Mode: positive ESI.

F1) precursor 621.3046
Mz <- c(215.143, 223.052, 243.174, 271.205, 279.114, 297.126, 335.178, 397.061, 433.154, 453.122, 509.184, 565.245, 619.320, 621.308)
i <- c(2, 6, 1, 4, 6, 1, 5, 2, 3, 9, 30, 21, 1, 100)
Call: C33H51O7P2+; most likely C33H50O7P2 as [M+H]+. No structure assigned. Likely class: Benzene and substituted derivatives. Confidence 0.94. tR 4.9 min.
Possible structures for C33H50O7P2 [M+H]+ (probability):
  CC(C)(C)c1ccc(OP2OCC3(CO2)COP(=O)(Oc2ccc(C(C)(C)C)cc2C(C)(C)C)OC3)c(C(C)(C)C)c1: 30%
  CC(C)(C)c1ccc(OP2(=O)OCC3(CO2)COP(=O)(c2ccc(C(C)(C)C)cc2C(C)(C)C)OC3)c(C(C)(C)C)c1 (in silico): 4%
  something else: 66%
Peak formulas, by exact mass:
  215.143 C15H19O+
  223.052 C11H12O3P+
  271.205 C19H27O+
  397.061 C17H19O7P2+
  433.154 C19H31O7P2+
  453.122 C21H27O7P2+
  509.184 C25H35O7P2+
  565.245 C29H43O7P2+
  621.308 precursor

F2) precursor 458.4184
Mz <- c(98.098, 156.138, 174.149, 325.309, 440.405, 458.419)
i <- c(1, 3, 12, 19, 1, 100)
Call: C27H56NO4+; most likely C27H55NO4 as [M+H]+. No structure assigned. Likely class: Fatty Acyls. Confidence 0.94. tR 5.1 min.
Possible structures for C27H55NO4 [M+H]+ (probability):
  CCCCCCCCCCCCCCCCCC(=O)OC(C)CN(CC(C)O)CC(C)O (in silico): 10%
  something else: 90%
Peak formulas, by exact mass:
  156.138 C9H18NO+
  174.149 C9H20NO2+
  325.309 C21H41O2+
  458.419 precursor

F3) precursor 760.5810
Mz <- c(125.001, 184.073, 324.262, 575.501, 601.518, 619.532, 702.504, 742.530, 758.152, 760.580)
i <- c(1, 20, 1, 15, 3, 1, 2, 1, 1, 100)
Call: PC 34:1, C42H82NO8P, [M+H]+; phosphatidylcholine by its class-specific fragments. tR 5.2 min.
Peak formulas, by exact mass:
  184.073 C5H15NO4P+
  575.501 C37H67O4+
  601.518 C39H69O4+
  702.504 C38H73NO8P+
  760.580 precursor

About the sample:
Sample origin: Mus musculus
Run details: material: sciatic nerve; method: QTOF positive mode; time: 36 weeks of age; strain: BKS (C57BLKS/J); treatment: control diet; genotype: wild type
Project: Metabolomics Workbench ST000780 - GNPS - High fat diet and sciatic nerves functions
